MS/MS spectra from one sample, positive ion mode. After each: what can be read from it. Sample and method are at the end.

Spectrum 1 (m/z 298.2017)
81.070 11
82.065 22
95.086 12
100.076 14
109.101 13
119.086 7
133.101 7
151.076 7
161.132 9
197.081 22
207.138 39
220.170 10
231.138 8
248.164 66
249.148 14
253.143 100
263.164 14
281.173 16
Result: Composition C16H28NO4+; not identified further. (p = 0.99). tR 7.9 min.
Peaks: 81.070 C6H9+ | 95.086 C7H11+ | 109.101 C8H13+ | 119.086 C9H11+ | 133.101 C10H13+ | 151.076 C9H11O2+ | 161.132 C12H17+ | 197.081 C10H13O4+ | 207.138 C13H19O2+ | 220.170 C14H22NO+ | 231.138 C15H19O2+ | 248.164 C15H22NO2+ | 249.148 C15H21O3+ | 253.143 C14H21O4+ | 263.164 C16H23O3+

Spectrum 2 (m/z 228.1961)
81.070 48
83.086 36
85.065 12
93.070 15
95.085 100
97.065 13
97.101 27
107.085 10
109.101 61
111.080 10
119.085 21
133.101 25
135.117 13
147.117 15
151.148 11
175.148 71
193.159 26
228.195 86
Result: Composition C13H26NO2+; not identified further. Class: Fatty Acyls. (p = 1.00). tR 8.0 min.
Peaks: 81.070 C6H9+ | 83.086 C6H11+ | 85.065 C5H9O+ | 93.070 C7H9+ | 95.085 C7H11+ | 97.065 C6H9O+ | 97.101 C7H13+ | 107.085 C8H11+ | 109.101 C8H13+ | 111.080 C7H11O+ | 119.085 C9H11+ | 133.101 C10H13+ | 135.117 C10H15+ | 147.117 C11H15+ | 151.148 C11H19+ | 175.148 C13H19+ | 193.159 C13H21O+ | 228.195 precursor

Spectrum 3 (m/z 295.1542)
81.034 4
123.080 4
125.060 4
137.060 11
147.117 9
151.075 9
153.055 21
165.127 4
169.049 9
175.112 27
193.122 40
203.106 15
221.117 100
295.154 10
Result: Composition C16H23O5+; not identified further. (p = 0.99). tR 8.0 min.
Peaks: 81.034 C5H5O+ | 123.080 C8H11O+ | 125.060 C7H9O2+ | 137.060 C8H9O2+ | 147.117 C11H15+ | 151.075 C9H11O2+ | 153.055 C8H9O3+ | 165.127 C11H17O+ | 169.049 C8H9O4+ | 175.112 C12H15O+ | 193.122 C12H17O2+ | 203.106 C13H15O2+ | 221.117 C13H17O3+ | 295.154 precursor

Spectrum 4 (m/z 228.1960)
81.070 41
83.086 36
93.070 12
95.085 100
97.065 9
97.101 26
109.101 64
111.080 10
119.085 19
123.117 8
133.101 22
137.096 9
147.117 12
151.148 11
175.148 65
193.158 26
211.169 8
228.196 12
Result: Composition C13H26NO2+; not identified further. Class: Fatty Acyls. (p = 1.00). tR 8.1 min.
Peaks: 81.070 C6H9+ | 83.086 C6H11+ | 93.070 C7H9+ | 95.085 C7H11+ | 97.065 C6H9O+ | 97.101 C7H13+ | 109.101 C8H13+ | 111.080 C7H11O+ | 119.085 C9H11+ | 123.117 C9H15+ | 133.101 C10H13+ | 147.117 C11H15+ | 151.148 C11H19+ | 175.148 C13H19+ | 193.158 C13H21O+ | 211.169 C13H23O2+ | 228.196 precursor

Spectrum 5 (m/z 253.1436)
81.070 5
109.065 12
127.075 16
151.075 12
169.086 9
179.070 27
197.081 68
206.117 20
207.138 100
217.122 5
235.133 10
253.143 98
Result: Likely formula C14H20O4 ([M+H]+, ion C14H21O4+). (p = 0.88). tR 8.2 min.
Peaks: 81.070 C6H9+ | 109.065 C7H9O+ | 127.075 C7H11O2+ | 151.075 C9H11O2+ | 169.086 C9H13O3+ | 179.070 C10H11O3+ | 197.081 C10H13O4+ | 207.138 C13H19O2+ | 217.122 C14H17O2+ | 235.133 C14H19O3+ | 253.143 precursor

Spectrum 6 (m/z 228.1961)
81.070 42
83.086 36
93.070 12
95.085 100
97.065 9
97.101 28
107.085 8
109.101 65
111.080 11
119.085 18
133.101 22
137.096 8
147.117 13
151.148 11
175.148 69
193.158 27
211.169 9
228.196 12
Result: Composition C13H26NO2+; not identified further. Class: Fatty Acyls. (p = 1.00). tR 8.2 min.
Peaks: 81.070 C6H9+ | 83.086 C6H11+ | 93.070 C7H9+ | 95.085 C7H11+ | 97.065 C6H9O+ | 97.101 C7H13+ | 107.085 C8H11+ | 109.101 C8H13+ | 111.080 C7H11O+ | 119.085 C9H11+ | 133.101 C10H13+ | 147.117 C11H15+ | 151.148 C11H19+ | 175.148 C13H19+ | 193.158 C13H21O+ | 211.169 C13H23O2+ | 228.196 precursor

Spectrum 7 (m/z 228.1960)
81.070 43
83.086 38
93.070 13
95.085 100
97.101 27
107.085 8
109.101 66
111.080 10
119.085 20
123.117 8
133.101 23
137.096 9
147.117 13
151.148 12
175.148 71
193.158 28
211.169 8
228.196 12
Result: Composition C13H26NO2+; not identified further. Class: Fatty Acyls. (p = 1.00). tR 8.3 min.
Peaks: 81.070 C6H9+ | 83.086 C6H11+ | 93.070 C7H9+ | 95.085 C7H11+ | 97.101 C7H13+ | 107.085 C8H11+ | 109.101 C8H13+ | 111.080 C7H11O+ | 119.085 C9H11+ | 123.117 C9H15+ | 133.101 C10H13+ | 147.117 C11H15+ | 151.148 C11H19+ | 175.148 C13H19+ | 193.158 C13H21O+ | 211.169 C13H23O2+ | 228.196 precursor

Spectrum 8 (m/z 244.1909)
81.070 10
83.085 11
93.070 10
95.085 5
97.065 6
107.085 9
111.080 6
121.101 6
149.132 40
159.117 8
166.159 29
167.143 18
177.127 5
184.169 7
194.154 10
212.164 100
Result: Likely formula C13H25NO3 ([M+H]+, ion C13H26NO3+). Class: Fatty Acyls. (p = 1.00). tR 8.3 min.
Peaks: 81.070 C6H9+ | 83.085 C6H11+ | 93.070 C7H9+ | 95.085 C7H11+ | 97.065 C6H9O+ | 107.085 C8H11+ | 111.080 C7H11O+ | 149.132 C11H17+ | 159.117 C12H15+ | 166.159 C11H20N+ | 167.143 C11H19O+ | 177.127 C12H17O+ | 184.169 C11H22NO+ | 194.154 C12H20NO+ | 212.164 C12H22NO2+

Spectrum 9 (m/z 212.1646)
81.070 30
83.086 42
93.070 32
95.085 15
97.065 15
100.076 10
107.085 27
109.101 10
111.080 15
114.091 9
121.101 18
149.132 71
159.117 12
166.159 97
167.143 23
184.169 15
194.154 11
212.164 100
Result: Composition C12H22NO2+; not identified further. (p = 1.00) Possibly an in-source product of scan 8. tR 8.3 min.
Peaks: 81.070 C6H9+ | 83.086 C6H11+ | 93.070 C7H9+ | 95.085 C7H11+ | 97.065 C6H9O+ | 100.076 C5H10NO+ | 107.085 C8H11+ | 109.101 C8H13+ | 111.080 C7H11O+ | 114.091 C6H12NO+ | 149.132 C11H17+ | 159.117 C12H15+ | 166.159 C11H20N+ | 167.143 C11H19O+ | 184.169 C11H22NO+ | 194.154 C12H20NO+ | 212.164 precursor

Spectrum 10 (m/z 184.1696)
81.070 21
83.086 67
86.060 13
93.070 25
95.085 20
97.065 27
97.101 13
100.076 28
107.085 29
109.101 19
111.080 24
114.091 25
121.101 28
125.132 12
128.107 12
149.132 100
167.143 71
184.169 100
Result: Composition C11H22NO+; not identified further. (p = 1.00). tR 8.3 min.
Peaks: 81.070 C6H9+ | 83.086 C6H11+ | 86.060 C4H8NO+ | 93.070 C7H9+ | 95.085 C7H11+ | 97.065 C6H9O+ | 97.101 C7H13+ | 100.076 C5H10NO+ | 107.085 C8H11+ | 109.101 C8H13+ | 111.080 C7H11O+ | 114.091 C6H12NO+ | 125.132 C9H17+ | 128.107 C7H14NO+ | 149.132 C11H17+ | 167.143 C11H19O+ | 184.169 precursor
Possible structures for C11H23NO2 [M+H-H2O]+ (probability): 0.05 3-hydroxyundecanamide, CCCCCCCCC(O)CC(N)=O | 0.95 not listed

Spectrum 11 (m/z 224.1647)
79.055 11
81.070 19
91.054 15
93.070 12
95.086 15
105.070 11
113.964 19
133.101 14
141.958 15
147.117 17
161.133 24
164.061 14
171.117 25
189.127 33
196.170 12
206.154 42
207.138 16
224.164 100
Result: Composition C13H22NO2+; not identified further. (p = 0.99). tR 8.3 min.
Peaks: 79.055 C6H7+ | 81.070 C6H9+ | 91.054 C7H7+ | 93.070 C7H9+ | 95.086 C7H11+ | 105.070 C8H9+ | 133.101 C10H13+ | 147.117 C11H15+ | 161.133 C12H17+ | 171.117 C13H15+ | 189.127 C13H17O+ | 196.170 C12H22NO+ | 206.154 C13H20NO+ | 207.138 C13H19O2+ | 224.164 precursor

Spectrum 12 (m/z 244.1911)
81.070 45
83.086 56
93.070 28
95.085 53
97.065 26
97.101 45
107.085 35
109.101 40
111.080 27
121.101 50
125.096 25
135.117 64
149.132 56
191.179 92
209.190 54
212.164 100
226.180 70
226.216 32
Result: Likely formula C13H25NO3 ([M+H]+, ion C13H26NO3+). (p = 0.93). tR 8.4 min.
Peaks: 81.070 C6H9+ | 83.086 C6H11+ | 93.070 C7H9+ | 95.085 C7H11+ | 97.065 C6H9O+ | 97.101 C7H13+ | 107.085 C8H11+ | 109.101 C8H13+ | 111.080 C7H11O+ | 125.096 C8H13O+ | 135.117 C10H15+ | 149.132 C11H17+ | 212.164 C12H22NO2+ | 226.180 C13H24NO2+

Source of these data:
Source given for the study: environmental samples
Instrument: Q Exactive
Preparation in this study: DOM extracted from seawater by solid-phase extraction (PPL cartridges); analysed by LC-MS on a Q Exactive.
Setting: coral reef
Material: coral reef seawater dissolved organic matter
Extract: solid-phase extraction (PPL)
Method: Q Exactive LC-MS
Project: DOM - Curacao Coral Reef
Tags: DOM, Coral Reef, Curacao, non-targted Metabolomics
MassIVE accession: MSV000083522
